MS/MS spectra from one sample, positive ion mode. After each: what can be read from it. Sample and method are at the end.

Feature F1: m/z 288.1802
96.080 20 C6H10N+ loss of C8H16O5
114.091 100 C6H12NO+ loss of C8H14O4
129.055 10 C6H9O3+ loss of C8H17NO2
129.090 28 C7H13O2+ loss of C7H13NO3
143.069 6 C7H11O3+ loss of C7H15NO2
146.117 22 C7H16NO2+ loss of C7H10O3
161.080 9 C7H13O4+ loss of C7H13NO
178.121 5
180.137 5 C11H18NO+ loss of C3H8O4
206.117 37 C12H16NO2+ loss of C2H10O3
224.127 94 C12H18NO3+ loss of C2H8O2
228.159 19 C12H22NO3+ loss of C2H4O2
256.154 70 C13H22NO4+ loss of CH4O
288.181 9 C14H26NO5+ (precursor)
Call: C14H26NO5+; most likely C14H25NO5 as [M+H]+. No structure assigned. Class: Fatty Acyls. RT = 4.0 min.
Possible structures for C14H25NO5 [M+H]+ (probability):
COC(=O)CCCCCNC(=O)CCCCCC(=O)O (in silico) 0.10
COC(=O)CCCCCNC(=O)CCCCC(=O)OC (in silico) 0.05
none of these 0.85

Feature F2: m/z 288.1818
96.080 25 C6H10N+ loss of C8H16O5
114.091 100 C6H12NO+ loss of C8H14O4
115.075 5 C6H11O2+ loss of C8H15NO3
129.055 8 C6H9O3+ loss of C8H17NO2
129.091 27 C7H13O2+ loss of C7H13NO3
143.070 5 C7H11O3+ loss of C7H15NO2
146.117 22 C7H16NO2+ loss of C7H10O3
161.080 8 C7H13O4+ loss of C7H13NO
180.137 7 C11H18NO+ loss of C3H8O4
206.117 31 C12H16NO2+ loss of C2H10O3
224.127 84 C12H18NO3+ loss of C2H8O2
228.158 16 C12H22NO3+ loss of C2H4O2
256.154 63 C13H22NO4+ loss of CH4O
288.181 8 C14H26NO5+ (precursor)
Call: C14H26NO5+; most likely C14H25NO5 as [M+H]+. No structure assigned. Class: Fatty Acyls. RT = 4.2 min.
Possible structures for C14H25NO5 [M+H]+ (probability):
COC(=O)CCCCCNC(=O)CCCCCC(=O)O (in silico) 0.10
COC(=O)CCCCCNC(=O)CCCCC(=O)OC (in silico) 0.05
none of these 0.85

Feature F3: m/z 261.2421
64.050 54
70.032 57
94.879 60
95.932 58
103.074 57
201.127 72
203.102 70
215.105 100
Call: Unassigned. RT = 4.3 min

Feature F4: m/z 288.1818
96.080 24 C6H10N+ loss of C8H16O5
114.091 100 C6H12NO+ loss of C8H14O4
129.054 12 C6H9O3+ loss of C8H17NO2
129.090 26 C7H13O2+ loss of C7H13NO3
143.069 5 C7H11O3+ loss of C7H15NO2
146.117 21 C7H16NO2+ loss of C7H10O3
161.080 9 C7H13O4+ loss of C7H13NO
180.137 6 C11H18NO+ loss of C3H8O4
206.117 34 C12H16NO2+ loss of C2H10O3
224.127 89 C12H18NO3+ loss of C2H8O2
228.159 15 C12H22NO3+ loss of C2H4O2
242.137 5
256.153 65 C13H22NO4+ loss of CH4O
288.180 8 C14H26NO5+ (precursor)
Call: C14H26NO5+; most likely C14H25NO5 as [M+H]+. No structure assigned. Class: Fatty Acyls. RT = 3.4 min.
Possible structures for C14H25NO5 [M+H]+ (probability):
COC(=O)CCCCCNC(=O)CCCCCC(=O)O (in silico) 0.10
COC(=O)CCCCCNC(=O)CCCCC(=O)OC (in silico) 0.05
none of these 0.85

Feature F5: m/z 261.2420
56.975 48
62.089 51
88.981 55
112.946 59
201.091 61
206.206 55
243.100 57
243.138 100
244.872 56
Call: Unknown. RT = 3.6 min

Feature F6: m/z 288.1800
96.080 21 C6H10N+ loss of C8H16O5
114.091 100 C6H12NO+ loss of C8H14O4
115.075 5 C6H11O2+ loss of C8H15NO3
129.054 6 C6H9O3+ loss of C8H17NO2
129.090 24 C7H13O2+ loss of C7H13NO3
143.069 6 C7H11O3+ loss of C7H15NO2
146.117 17 C7H16NO2+ loss of C7H10O3
161.080 7 C7H13O4+ loss of C7H13NO
180.137 4
206.117 28 C12H16NO2+ loss of C2H10O3
224.127 77 C12H18NO3+ loss of C2H8O2
228.159 14 C12H22NO3+ loss of C2H4O2
256.153 56 C13H22NO4+ loss of CH4O
288.180 8 C14H26NO5+ (precursor)
Call: C14H26NO5+; most likely C14H25NO5 as [M+H]+. No structure assigned. Class: Fatty Acyls. RT = 3.6 min.
Possible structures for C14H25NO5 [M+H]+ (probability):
COC(=O)CCCCCNC(=O)CCCCCC(=O)O (in silico) 0.10
COC(=O)CCCCCNC(=O)CCCCC(=O)OC (in silico) 0.05
none of these 0.85

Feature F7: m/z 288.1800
96.080 22 C6H10N+ loss of C8H16O5
114.091 96 C6H12NO+ loss of C8H14O4
115.074 4
129.054 10 C6H9O3+ loss of C8H17NO2
129.091 25 C7H13O2+ loss of C7H13NO3
143.069 5 C7H11O3+ loss of C7H15NO2
146.117 19 C7H16NO2+ loss of C7H10O3
161.080 7 C7H13O4+ loss of C7H13NO
180.137 6 C11H18NO+ loss of C3H8O4
206.117 31 C12H16NO2+ loss of C2H10O3
224.128 100 C12H18NO3+ loss of C2H8O2
228.159 18 C12H22NO3+ loss of C2H4O2
256.154 61 C13H22NO4+ loss of CH4O
288.180 9 C14H26NO5+ (precursor)
Call: C14H26NO5+; most likely C14H25NO5 as [M+H]+. No structure assigned. Class: Fatty Acyls. RT = 4.4 min.
Possible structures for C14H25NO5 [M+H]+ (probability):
COC(=O)CCCCCNC(=O)CCCCCC(=O)O (in silico) 0.10
COC(=O)CCCCCNC(=O)CCCCC(=O)OC (in silico) 0.05
none of these 0.85

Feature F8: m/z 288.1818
96.080 24 C6H10N+ loss of C8H16O5
114.091 100 C6H12NO+ loss of C8H14O4
115.075 4
129.054 9 C6H9O3+ loss of C8H17NO2
129.090 26 C7H13O2+ loss of C7H13NO3
143.070 5 C7H11O3+ loss of C7H15NO2
146.117 22 C7H16NO2+ loss of C7H10O3
161.080 7 C7H13O4+ loss of C7H13NO
180.137 7 C11H18NO+ loss of C3H8O4
206.117 34 C12H16NO2+ loss of C2H10O3
224.127 92 C12H18NO3+ loss of C2H8O2
228.159 19 C12H22NO3+ loss of C2H4O2
256.154 68 C13H22NO4+ loss of CH4O
288.180 8 C14H26NO5+ (precursor)
Call: C14H26NO5+; most likely C14H25NO5 as [M+H]+. No structure assigned. Class: Fatty Acyls. RT = 4.7 min.
Possible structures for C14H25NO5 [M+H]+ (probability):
COC(=O)CCCCCNC(=O)CCCCCC(=O)O (in silico) 0.10
COC(=O)CCCCCNC(=O)CCCCC(=O)OC (in silico) 0.05
none of these 0.85

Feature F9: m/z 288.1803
96.080 22 C6H10N+ loss of C8H16O5
114.091 100 C6H12NO+ loss of C8H14O4
129.054 7 C6H9O3+ loss of C8H17NO2
129.090 22 C7H13O2+ loss of C7H13NO3
143.070 7 C7H11O3+ loss of C7H15NO2
146.117 20 C7H16NO2+ loss of C7H10O3
161.080 7 C7H13O4+ loss of C7H13NO
180.138 5 C11H18NO+ loss of C3H8O4
206.117 33 C12H16NO2+ loss of C2H10O3
224.127 84 C12H18NO3+ loss of C2H8O2
228.159 13 C12H22NO3+ loss of C2H4O2
242.139 4
256.154 61 C13H22NO4+ loss of CH4O
288.179 8 C14H26NO5+ (precursor)
Call: C14H26NO5+; most likely C14H25NO5 as [M+H]+. No structure assigned. Class: Fatty Acyls. RT = 4.6 min.
Possible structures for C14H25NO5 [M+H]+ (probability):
COC(=O)CCCCCNC(=O)CCCCCC(=O)O (in silico) 0.10
COC(=O)CCCCCNC(=O)CCCCC(=O)OC (in silico) 0.05
none of these 0.85

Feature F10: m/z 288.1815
96.080 25 C6H10N+ loss of C8H16O5
114.091 100 C6H12NO+ loss of C8H14O4
129.054 11 C6H9O3+ loss of C8H17NO2
129.091 28 C7H13O2+ loss of C7H13NO3
143.069 5 C7H11O3+ loss of C7H15NO2
146.117 18 C7H16NO2+ loss of C7H10O3
161.081 7 C7H13O4+ loss of C7H13NO
178.121 5 C11H16NO+ loss of C3H10O4
180.137 6 C11H18NO+ loss of C3H8O4
206.117 31 C12H16NO2+ loss of C2H10O3
224.127 94 C12H18NO3+ loss of C2H8O2
228.159 20 C12H22NO3+ loss of C2H4O2
256.154 67 C13H22NO4+ loss of CH4O
288.181 10 C14H26NO5+ (precursor)
Call: C14H26NO5+; most likely C14H25NO5 as [M+H]+. No structure assigned. Class: Fatty Acyls. RT = 3.8 min.
Possible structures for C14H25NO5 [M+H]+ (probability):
COC(=O)CCCCCNC(=O)CCCCCC(=O)O (in silico) 0.10
COC(=O)CCCCCNC(=O)CCCCC(=O)OC (in silico) 0.05
none of these 0.85

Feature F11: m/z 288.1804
96.080 23 C6H10N+ loss of C8H16O5
114.091 100 C6H12NO+ loss of C8H14O4
115.075 6 C6H11O2+ loss of C8H15NO3
129.054 10 C6H9O3+ loss of C8H17NO2
129.091 25 C7H13O2+ loss of C7H13NO3
143.070 5 C7H11O3+ loss of C7H15NO2
146.117 22 C7H16NO2+ loss of C7H10O3
161.080 7 C7H13O4+ loss of C7H13NO
180.138 5 C11H18NO+ loss of C3H8O4
206.117 30 C12H16NO2+ loss of C2H10O3
224.128 95 C12H18NO3+ loss of C2H8O2
228.159 16 C12H22NO3+ loss of C2H4O2
256.154 70 C13H22NO4+ loss of CH4O
288.181 8 C14H26NO5+ (precursor)
Call: C14H26NO5+; most likely C14H25NO5 as [M+H]+. No structure assigned. Class: Fatty Acyls. RT = 4.4 min.
Possible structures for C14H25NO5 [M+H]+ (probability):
COC(=O)CCCCCNC(=O)CCCCCC(=O)O (in silico) 0.10
COC(=O)CCCCCNC(=O)CCCCC(=O)OC (in silico) 0.05
none of these 0.85

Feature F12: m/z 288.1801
96.080 22 C6H10N+ loss of C8H16O5
114.091 100 C6H12NO+ loss of C8H14O4
129.054 10 C6H9O3+ loss of C8H17NO2
129.091 26 C7H13O2+ loss of C7H13NO3
143.069 7 C7H11O3+ loss of C7H15NO2
146.117 20 C7H16NO2+ loss of C7H10O3
161.080 7 C7H13O4+ loss of C7H13NO
178.122 5 C11H16NO+ loss of C3H10O4
180.137 4 C11H18NO+ loss of C3H8O4
206.117 34 C12H16NO2+ loss of C2H10O3
224.127 94 C12H18NO3+ loss of C2H8O2
228.159 15 C12H22NO3+ loss of C2H4O2
256.154 68 C13H22NO4+ loss of CH4O
288.181 6 C14H26NO5+ (precursor)
Call: C14H26NO5+; most likely C14H25NO5 as [M+H]+. No structure assigned. Class: Fatty Acyls. RT = 3.3 min.
Possible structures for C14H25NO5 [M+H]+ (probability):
COC(=O)CCCCCNC(=O)CCCCCC(=O)O (in silico) 0.10
COC(=O)CCCCCNC(=O)CCCCC(=O)OC (in silico) 0.05
none of these 0.85

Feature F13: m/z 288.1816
96.080 24 C6H10N+ loss of C8H16O5
114.091 100 C6H12NO+ loss of C8H14O4
129.054 10 C6H9O3+ loss of C8H17NO2
129.091 28 C7H13O2+ loss of C7H13NO3
143.070 7 C7H11O3+ loss of C7H15NO2
146.117 25 C7H16NO2+ loss of C7H10O3
161.081 11 C7H13O4+ loss of C7H13NO
180.138 7 C11H18NO+ loss of C3H8O4
206.117 36 C12H16NO2+ loss of C2H10O3
224.128 100 C12H18NO3+ loss of C2H8O2
228.159 19 C12H22NO3+ loss of C2H4O2
242.138 5 C12H20NO4+ loss of C2H6O
256.154 67 C13H22NO4+ loss of CH4O
288.180 8 C14H26NO5+ (precursor)
Call: C14H26NO5+; most likely C14H25NO5 as [M+H]+. No structure assigned. Class: Fatty Acyls. RT = 4.8 min.
Possible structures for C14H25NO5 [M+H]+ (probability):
COC(=O)CCCCCNC(=O)CCCCCC(=O)O (in silico) 0.10
COC(=O)CCCCCNC(=O)CCCCC(=O)OC (in silico) 0.05
none of these 0.85

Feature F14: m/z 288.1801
96.080 21 C6H10N+ loss of C8H16O5
114.091 100 C6H12NO+ loss of C8H14O4
115.074 4 C6H11O2+ loss of C8H15NO3
129.054 10 C6H9O3+ loss of C8H17NO2
129.090 25 C7H13O2+ loss of C7H13NO3
143.070 6 C7H11O3+ loss of C7H15NO2
146.117 20 C7H16NO2+ loss of C7H10O3
161.081 7 C7H13O4+ loss of C7H13NO
180.137 3
206.117 29 C12H16NO2+ loss of C2H10O3
224.127 92 C12H18NO3+ loss of C2H8O2
228.159 18 C12H22NO3+ loss of C2H4O2
256.153 60 C13H22NO4+ loss of CH4O
288.182 7 C14H26NO5+ (precursor)
Call: C14H26NO5+; most likely C14H25NO5 as [M+H]+. No structure assigned. Class: Fatty Acyls. RT = 4.0 min.
Possible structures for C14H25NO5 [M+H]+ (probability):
COC(=O)CCCCCNC(=O)CCCCCC(=O)O (in silico) 0.10
COC(=O)CCCCCNC(=O)CCCCC(=O)OC (in silico) 0.05
none of these 0.85

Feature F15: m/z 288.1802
96.080 22 C6H10N+ loss of C8H16O5
114.091 100 C6H12NO+ loss of C8H14O4
115.074 5 C6H11O2+ loss of C8H15NO3
129.054 10 C6H9O3+ loss of C8H17NO2
129.091 21 C7H13O2+ loss of C7H13NO3
143.070 6 C7H11O3+ loss of C7H15NO2
146.117 21 C7H16NO2+ loss of C7H10O3
161.081 7 C7H13O4+ loss of C7H13NO
180.138 3
206.117 29 C12H16NO2+ loss of C2H10O3
224.127 88 C12H18NO3+ loss of C2H8O2
228.158 14 C12H22NO3+ loss of C2H4O2
256.153 60 C13H22NO4+ loss of CH4O
288.180 10 C14H26NO5+ (precursor)
Call: C14H26NO5+; most likely C14H25NO5 as [M+H]+. No structure assigned. Class: Fatty Acyls. RT = 4.2 min.
Possible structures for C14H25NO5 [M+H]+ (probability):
COC(=O)CCCCCNC(=O)CCCCCC(=O)O (in silico) 0.10
COC(=O)CCCCCNC(=O)CCCCC(=O)OC (in silico) 0.05
none of these 0.85

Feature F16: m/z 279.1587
55.892 26
98.113 28
108.024 27
135.080 30 C9H11O+ loss of C7H12O3
149.023 86 C8H5O3+ loss of C8H18O
197.831 32
205.158 31 C14H21O+ loss of C2H2O3
233.117 31 C14H17O3+ loss of C2H6O
261.112 54
261.148 32 C16H21O3+ loss of H2O
279.160 100 C16H23O4+ (precursor)
Call: Composition C16H23O4+; not identified further. Class: Benzene and substituted derivatives. RT = 3.8 min.
Possible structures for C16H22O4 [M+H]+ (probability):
Octyl hydrogen phthalate, CCCCCCCCOC(=O)c1ccccc1C(=O)O 0.05
Diisobutyl phthalate, CC(C)COC(=O)c1ccccc1C(=O)OCC(C)C 0.04
Dibutyl phthalate, CCCCOC(=O)c1ccccc1C(=O)OCCCC 0.04
none of these 0.87

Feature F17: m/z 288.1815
96.080 25 C6H10N+ loss of C8H16O5
114.091 100 C6H12NO+ loss of C8H14O4
129.054 10 C6H9O3+ loss of C8H17NO2
129.090 24 C7H13O2+ loss of C7H13NO3
143.069 5 C7H11O3+ loss of C7H15NO2
146.117 19 C7H16NO2+ loss of C7H10O3
161.080 8 C7H13O4+ loss of C7H13NO
178.121 4
180.137 4 C11H18NO+ loss of C3H8O4
206.117 31 C12H16NO2+ loss of C2H10O3
224.127 87 C12H18NO3+ loss of C2H8O2
228.158 18 C12H22NO3+ loss of C2H4O2
256.153 59 C13H22NO4+ loss of CH4O
288.180 8 C14H26NO5+ (precursor)
Call: C14H26NO5+; most likely C14H25NO5 as [M+H]+. No structure assigned. Class: Fatty Acyls. RT = 3.8 min.
Possible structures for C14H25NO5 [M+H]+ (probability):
COC(=O)CCCCCNC(=O)CCCCCC(=O)O (in silico) 0.10
COC(=O)CCCCCNC(=O)CCCCC(=O)OC (in silico) 0.05
none of these 0.85

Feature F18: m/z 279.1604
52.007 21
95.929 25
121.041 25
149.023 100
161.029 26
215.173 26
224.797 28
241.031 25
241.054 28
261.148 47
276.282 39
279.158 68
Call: Unknown. RT = 4.4 min

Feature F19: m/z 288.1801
96.080 20 C6H10N+ loss of C8H16O5
114.091 100 C6H12NO+ loss of C8H14O4
115.075 4 C6H11O2+ loss of C8H15NO3
129.054 9 C6H9O3+ loss of C8H17NO2
129.091 25 C7H13O2+ loss of C7H13NO3
143.069 7 C7H11O3+ loss of C7H15NO2
146.117 25 C7H16NO2+ loss of C7H10O3
161.080 10 C7H13O4+ loss of C7H13NO
180.138 5 C11H18NO+ loss of C3H8O4
206.117 32 C12H16NO2+ loss of C2H10O3
224.127 92 C12H18NO3+ loss of C2H8O2
228.159 16 C12H22NO3+ loss of C2H4O2
256.154 63 C13H22NO4+ loss of CH4O
288.181 11 C14H26NO5+ (precursor)
Call: C14H26NO5+; most likely C14H25NO5 as [M+H]+. No structure assigned. Class: Fatty Acyls. RT = 3.5 min.
Possible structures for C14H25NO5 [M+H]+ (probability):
COC(=O)CCCCCNC(=O)CCCCCC(=O)O (in silico) 0.10
COC(=O)CCCCCNC(=O)CCCCC(=O)OC (in silico) 0.05
none of these 0.85

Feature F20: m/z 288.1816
96.080 22 C6H10N+ loss of C8H16O5
111.044 4 C6H7O2+ loss of C8H19NO3
114.091 100 C6H12NO+ loss of C8H14O4
129.054 10 C6H9O3+ loss of C8H17NO2
129.091 24 C7H13O2+ loss of C7H13NO3
143.070 6 C7H11O3+ loss of C7H15NO2
146.117 20 C7H16NO2+ loss of C7H10O3
161.080 9 C7H13O4+ loss of C7H13NO
180.137 6 C11H18NO+ loss of C3H8O4
206.117 29 C12H16NO2+ loss of C2H10O3
224.128 86 C12H18NO3+ loss of C2H8O2
228.159 17 C12H22NO3+ loss of C2H4O2
256.154 63 C13H22NO4+ loss of CH4O
288.180 8 C14H26NO5+ (precursor)
Call: C14H26NO5+; most likely C14H25NO5 as [M+H]+. No structure assigned. Class: Fatty Acyls. RT = 4.9 min.
Possible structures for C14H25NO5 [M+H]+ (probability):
COC(=O)CCCCCNC(=O)CCCCCC(=O)O (in silico) 0.10
COC(=O)CCCCCNC(=O)CCCCC(=O)OC (in silico) 0.05
none of these 0.85

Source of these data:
Instrument: Q Exactive
This injection: run type: blank
Project: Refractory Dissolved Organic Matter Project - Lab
